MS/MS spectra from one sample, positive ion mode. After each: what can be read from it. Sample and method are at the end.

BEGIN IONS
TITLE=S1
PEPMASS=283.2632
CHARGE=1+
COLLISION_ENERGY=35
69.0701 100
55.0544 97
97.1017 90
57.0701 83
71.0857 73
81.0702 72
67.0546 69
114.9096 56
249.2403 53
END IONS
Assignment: Likely formula C18H34O2 ([M+H]+, ion C18H35O2+). Class: Fatty Acyls. (p = 0.92). RT 0.1 min.
Peak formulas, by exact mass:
55.0544 C4H7+
57.0701 C4H9+
67.0546 C5H7+
69.0701 C5H9+
71.0857 C5H11+
81.0702 C6H9+
97.1017 C7H13+

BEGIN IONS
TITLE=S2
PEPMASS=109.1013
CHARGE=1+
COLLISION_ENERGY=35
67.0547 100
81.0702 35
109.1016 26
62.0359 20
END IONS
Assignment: Composition C8H13+; not identified further. Possibly formed in the source. (p = 0.94). RT 0.5 min.
Peak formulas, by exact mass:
67.0547 C5H7+ (loss of C3H6)
81.0702 C6H9+ (loss of C2H4)
109.1016 C8H13+ precursor

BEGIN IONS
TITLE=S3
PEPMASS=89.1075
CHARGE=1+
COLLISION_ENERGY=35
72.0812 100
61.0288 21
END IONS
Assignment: Best structure, with high confidence: Putrescine, NCCCCN (C4H12N2, [M+H]+). Class: Organonitrogen compounds. (p = 0.93). RT 0.6 min.
Peak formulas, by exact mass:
72.0812 C4H10N+ (loss of NH3)
Chance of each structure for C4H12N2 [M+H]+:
Putrescine, NCCCCN, p=0.93
something else, p=0.07

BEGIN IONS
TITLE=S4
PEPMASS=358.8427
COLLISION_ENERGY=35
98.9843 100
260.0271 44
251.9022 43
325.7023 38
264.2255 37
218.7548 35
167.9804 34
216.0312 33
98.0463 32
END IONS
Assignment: No annotation. RT 0.7 min.

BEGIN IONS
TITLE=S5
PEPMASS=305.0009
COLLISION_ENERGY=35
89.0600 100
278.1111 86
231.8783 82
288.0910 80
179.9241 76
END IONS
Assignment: No annotation. RT 0.7 min.

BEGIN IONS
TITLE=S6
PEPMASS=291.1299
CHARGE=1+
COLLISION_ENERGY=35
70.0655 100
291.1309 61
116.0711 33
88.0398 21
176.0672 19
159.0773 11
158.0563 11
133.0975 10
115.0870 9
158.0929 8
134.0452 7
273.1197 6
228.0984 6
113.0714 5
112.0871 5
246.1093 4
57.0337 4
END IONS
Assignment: C10H18N4O6, [M+H]+: Argininosuccinic acid or an isomer (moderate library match). OC(=O)C(N)CCCNC(=N)NC(CC(=O)O)C(=O)O. Class: Carboxylic acids and derivatives. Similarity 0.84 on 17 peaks. RT 0.8 min.
Peak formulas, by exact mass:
70.0655 C4H8N+
88.0398 C3H6NO2+
112.0871 C5H10N3+
113.0714 C5H9N2O+
115.0870 C5H11N2O+
116.0711 C5H10NO2+
133.0975 C5H13N2O2+
134.0452 C4H8NO4+
158.0563 C5H8N3O3+
159.0773 C6H11N2O3+
176.0672 C5H10N3O4+
228.0984 C9H14N3O4+ (loss of CH5NO2)
246.1093 C9H16N3O5+ (loss of CH3NO)
273.1197 C10H17N4O5+ (loss of H2O)
291.1309 C10H19N4O6+ precursor

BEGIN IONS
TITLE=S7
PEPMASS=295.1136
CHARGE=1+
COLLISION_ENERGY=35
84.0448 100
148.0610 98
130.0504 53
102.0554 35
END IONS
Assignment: Composition C10H19N2O8+; not identified further. Class: Carboxylic acids and derivatives. (p = 1.00). RT 0.8 min.
Peak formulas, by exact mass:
84.0448 C4H6NO+
102.0554 C4H8NO2+
130.0504 C5H8NO3+
148.0610 C5H10NO4+

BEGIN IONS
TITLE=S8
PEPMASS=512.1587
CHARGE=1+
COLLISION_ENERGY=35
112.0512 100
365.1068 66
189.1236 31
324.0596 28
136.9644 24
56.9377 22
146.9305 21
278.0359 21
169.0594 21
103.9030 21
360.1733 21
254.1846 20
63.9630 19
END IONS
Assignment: No confident match or formula. RT 0.8 min.

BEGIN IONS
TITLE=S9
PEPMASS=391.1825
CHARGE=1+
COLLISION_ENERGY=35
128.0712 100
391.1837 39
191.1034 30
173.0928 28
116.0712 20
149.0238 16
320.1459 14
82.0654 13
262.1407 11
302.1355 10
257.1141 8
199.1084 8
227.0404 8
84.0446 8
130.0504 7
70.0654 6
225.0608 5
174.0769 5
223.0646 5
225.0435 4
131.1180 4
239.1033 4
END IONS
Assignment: Likely formula C15H26N4O8 ([M+H]+, ion C15H27N4O8+). Class: Carboxylic acids and derivatives. (p = 0.99). RT 0.8 min.
Peak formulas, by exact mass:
70.0654 C4H8N+
82.0654 C5H8N+
84.0446 C4H6NO+
116.0712 C5H10NO2+
128.0712 C6H10NO2+
130.0504 C5H8NO3+
131.1180 C6H15N2O+
149.0238 C8H5O3+
173.0928 C7H13N2O3+
174.0769 C7H12NO4+
191.1034 C7H15N2O4+
199.1084 C9H15N2O3+
225.0608 C7H13O8+
239.1033 C11H15N2O4+
257.1141 C11H17N2O5+
262.1407 C10H20N3O5+
302.1355 C12H20N3O6+ (loss of C3H7NO2)
320.1459 C12H22N3O7+ (loss of C3H5NO)
391.1837 C15H27N4O8+ precursor
Chance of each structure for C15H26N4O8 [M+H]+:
alanyl-gamma-glutamyl-meso-diaminopimelic acid, CC(N)C(=O)NC(CCC(=O)NC(CCCC(N)C(=O)O)C(=O)O)C(=O)O, p=0.48
CC(NC(=O)C(CCCC(N)C(=O)O)NC(=O)CCC(N)C(=O)O)C(=O)O, p=0.07
something else, p=0.45

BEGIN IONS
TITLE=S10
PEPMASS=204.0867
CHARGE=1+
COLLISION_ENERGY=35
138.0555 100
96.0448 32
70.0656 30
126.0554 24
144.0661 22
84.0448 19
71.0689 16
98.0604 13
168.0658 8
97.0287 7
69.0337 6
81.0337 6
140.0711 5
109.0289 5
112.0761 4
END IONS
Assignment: Composition C8H14NO5+; not identified further. Class: Organooxygen compounds. (p = 1.00). RT 0.8 min.
Peak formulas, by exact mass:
69.0337 C4H5O+
70.0656 C4H8N+
81.0337 C5H5O+
84.0448 C4H6NO+
96.0448 C5H6NO+
97.0287 C5H5O2+
98.0604 C5H8NO+
109.0289 C6H5O2+ (loss of C2H9NO3)
112.0761 C6H10NO+ (loss of C2H4O4)
126.0554 C6H8NO2+ (loss of C2H6O3)
138.0555 C7H8NO2+ (loss of CH6O3)
140.0711 C7H10NO2+ (loss of CH2O2 + H2O)
144.0661 C6H10NO3+ (loss of C2H4O2)
168.0658 C8H10NO3+ (loss of 2 H2O)

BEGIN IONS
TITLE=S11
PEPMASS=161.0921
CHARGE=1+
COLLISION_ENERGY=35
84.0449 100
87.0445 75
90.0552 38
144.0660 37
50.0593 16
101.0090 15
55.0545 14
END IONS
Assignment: Composition C6H13N2O3+; not identified further. (p = 0.99). RT 0.9 min.
Peak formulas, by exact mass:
55.0545 C4H7+
84.0449 C4H6NO+ (loss of C2H7NO2)
87.0445 C4H7O2+ (loss of C2H6N2O)
90.0552 C3H8NO2+ (loss of C3H5NO)
144.0660 C6H10NO3+ (loss of NH3)

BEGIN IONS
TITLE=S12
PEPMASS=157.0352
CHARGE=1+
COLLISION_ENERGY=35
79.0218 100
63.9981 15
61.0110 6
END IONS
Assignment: Composition C4H13O2S2+; not identified further. (p = 0.98). RT 1.1 min.
Peak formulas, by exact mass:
61.0110 C2H5S+ (loss of C2H8O2S)
79.0218 C2H7OS+ (loss of C2H6OS)

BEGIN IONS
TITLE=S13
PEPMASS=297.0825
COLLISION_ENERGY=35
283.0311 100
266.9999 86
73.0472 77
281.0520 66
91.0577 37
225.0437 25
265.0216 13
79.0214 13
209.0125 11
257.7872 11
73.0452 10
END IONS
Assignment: Not annotated. RT 1.1 min.

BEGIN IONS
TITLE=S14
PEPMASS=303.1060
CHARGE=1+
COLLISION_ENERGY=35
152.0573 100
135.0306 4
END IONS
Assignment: Composition C10H11N10O2+; not identified further. Class: Imidazopyrimidines. (p = 0.92). RT 1.2 min.
Peak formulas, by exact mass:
135.0306 C5H3N4O+
152.0573 C5H6N5O+

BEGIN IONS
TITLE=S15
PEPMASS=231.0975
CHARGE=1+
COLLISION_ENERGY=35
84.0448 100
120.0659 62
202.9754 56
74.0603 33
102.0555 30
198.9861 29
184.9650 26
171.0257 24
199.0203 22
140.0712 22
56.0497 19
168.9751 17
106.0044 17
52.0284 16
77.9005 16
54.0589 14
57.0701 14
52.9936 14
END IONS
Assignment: Composition C9H15N2O5+; not identified further. Class: Carboxylic acids and derivatives. (p = 0.99). RT 1.2 min.
Peak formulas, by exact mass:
56.0497 C3H6N+
57.0701 C4H9+
74.0603 C3H8NO+
84.0448 C4H6NO+
102.0555 C4H8NO2+
120.0659 C4H10NO3+
140.0712 C7H10NO2+ (loss of C2H5NO3)
Chance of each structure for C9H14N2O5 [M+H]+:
CC(O)C(NC(=O)C1CCC(=O)N1)C(=O)O, p=0.15
something else, p=0.85

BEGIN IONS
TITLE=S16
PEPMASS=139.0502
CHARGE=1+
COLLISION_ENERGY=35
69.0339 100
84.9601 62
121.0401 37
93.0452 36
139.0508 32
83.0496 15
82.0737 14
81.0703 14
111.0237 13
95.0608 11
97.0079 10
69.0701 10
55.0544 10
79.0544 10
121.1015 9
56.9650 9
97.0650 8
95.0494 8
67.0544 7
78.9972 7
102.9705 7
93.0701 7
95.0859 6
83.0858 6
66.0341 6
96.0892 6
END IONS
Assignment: Likely formula C6H6N2O2 ([M+H]+, ion C6H7N2O2+). (p = 0.96). RT 1.4 min.
Peak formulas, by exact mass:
55.0544 C4H7+ (loss of C2N2O2)
66.0341 C4H4N+ (loss of C2H3NO2)
67.0544 C5H7+ (loss of CN2O2)
69.0339 C4H5O+ (loss of C2H2N2O)
83.0496 C5H7O+ (loss of CN2O)
93.0452 C5H5N2+ (loss of CH2O2)
95.0608 C5H7N2+ (loss of CO2)
121.0401 C6H5N2O+ (loss of H2O)
139.0508 C6H7N2O2+ precursor
Chance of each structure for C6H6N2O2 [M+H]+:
Urocanic acid, O=C(O)C=Cc1cnc[nH]1, p=0.44
2-(1H-pyrimidin-6-ylidene)acetic acid, O=C(O)C=C1C=CN=CN1, p=0.10
2-cyanoethyl-isoxazolin-5-one, N#CCCC1=NOC(=O)C1, p=0.03
1H-1,4-diazepine-7-carboxylic acid, O=C(O)C1=CC=NC=CN1, p=0.03
3-imino-4H-pyridine-2-carboxylic acid, N=C1CC=CN=C1C(=O)O, p=0.03
something else, p=0.37

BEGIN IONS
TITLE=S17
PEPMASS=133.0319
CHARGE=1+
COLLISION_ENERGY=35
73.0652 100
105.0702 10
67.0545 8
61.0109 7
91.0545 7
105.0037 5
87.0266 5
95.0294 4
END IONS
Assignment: Composition C5H9O2S+; not identified further. (p = 0.99). RT 1.5 min.
Peak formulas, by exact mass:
61.0109 C2H5S+ (loss of C3H4O2)
67.0545 C5H7+ (loss of H2O2S)
73.0652 C4H9O+ (loss of COS)
87.0266 C4H7S+ (loss of CH2O2)
Chance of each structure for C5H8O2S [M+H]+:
C=CCOC(=O)SC (in silico), p=0.06
4,4-dimethyl-1,3-oxathiolan-2-one, CC1(C)COC(=O)S1, p=0.05
something else, p=0.89

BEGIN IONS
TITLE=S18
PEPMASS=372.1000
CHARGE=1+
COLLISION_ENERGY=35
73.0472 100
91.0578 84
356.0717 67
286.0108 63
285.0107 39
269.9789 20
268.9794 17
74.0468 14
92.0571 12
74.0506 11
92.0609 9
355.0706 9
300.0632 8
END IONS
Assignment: Unknown. RT 1.7 min.

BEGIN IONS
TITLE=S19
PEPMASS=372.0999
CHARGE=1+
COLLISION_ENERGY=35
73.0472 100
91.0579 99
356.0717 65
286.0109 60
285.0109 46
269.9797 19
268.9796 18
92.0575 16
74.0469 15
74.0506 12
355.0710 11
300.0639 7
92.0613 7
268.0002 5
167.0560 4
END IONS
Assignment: Unknown. RT 2.1 min.

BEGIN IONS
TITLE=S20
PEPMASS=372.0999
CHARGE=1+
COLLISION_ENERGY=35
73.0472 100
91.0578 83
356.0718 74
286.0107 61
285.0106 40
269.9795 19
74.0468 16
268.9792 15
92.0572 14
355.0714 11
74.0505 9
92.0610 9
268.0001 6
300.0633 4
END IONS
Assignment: Not annotated. RT 2.2 min.

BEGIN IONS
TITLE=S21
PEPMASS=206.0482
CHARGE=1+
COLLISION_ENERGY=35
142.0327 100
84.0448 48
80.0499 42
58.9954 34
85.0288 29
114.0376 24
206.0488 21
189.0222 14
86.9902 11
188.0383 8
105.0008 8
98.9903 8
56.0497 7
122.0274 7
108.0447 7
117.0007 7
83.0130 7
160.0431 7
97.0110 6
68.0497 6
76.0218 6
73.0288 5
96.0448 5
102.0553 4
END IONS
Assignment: Likely formula C7H11NO4S ([M+H]+, ion C7H12NO4S+). Class: Carboxylic acids and derivatives. (p = 0.91). RT 2.2 min.
Peak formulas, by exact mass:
56.0497 C3H6N+
58.9954 C2H3S+
68.0497 C4H6N+
73.0288 C3H5O2+
76.0218 C2H6NS+
80.0499 C5H6N+
83.0130 C4H3O2+
84.0448 C4H6NO+
85.0288 C4H5O2+
86.9902 C3H3OS+
96.0448 C5H6NO+
97.0110 C5H5S+
98.9903 C4H3OS+
102.0553 C4H8NO2+
105.0008 C3H5O2S+
108.0447 C6H6NO+ (loss of CH6O3S)
114.0376 C5H8NS+ (loss of C2H4O4)
117.0007 C4H5O2S+ (loss of C3H7NO2)
122.0274 C3H8NO2S+ (loss of C4H4O2)
142.0327 C6H8NOS+ (loss of CH2O2 + H2O)
160.0431 C6H10NO2S+ (loss of CH2O2)
188.0383 C7H10NO3S+ (loss of H2O)
189.0222 C7H9O4S+ (loss of NH3)
206.0488 C7H12NO4S+ precursor
Chance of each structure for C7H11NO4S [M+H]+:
4-[[(1R)-1-carboxy-2-sulfanylethyl]amino]but-2-enoic acid, O=C(O)C=CCNC(CS)C(=O)O, p=0.17
O=C(O)CCC1NC(C(=O)O)CS1 (in silico), p=0.13
4-[(2R)-2-amino-2-carboxyethyl]sulfanylbut-2-enoic acid, NC(CSCC=CC(=O)O)C(=O)O, p=0.04
something else, p=0.66

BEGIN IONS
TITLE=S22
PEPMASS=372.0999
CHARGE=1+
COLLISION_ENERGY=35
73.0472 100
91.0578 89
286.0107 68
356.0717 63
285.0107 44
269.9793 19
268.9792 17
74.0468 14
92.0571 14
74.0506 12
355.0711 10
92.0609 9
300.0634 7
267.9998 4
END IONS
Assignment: No confident match or formula. RT 2.5 min.

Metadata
Source: Vibrio cholerae
MS platform: Thermo Fusion Orbitrap
Method: rp pos
Strain: N16961 background
Material: bacterial cells
Run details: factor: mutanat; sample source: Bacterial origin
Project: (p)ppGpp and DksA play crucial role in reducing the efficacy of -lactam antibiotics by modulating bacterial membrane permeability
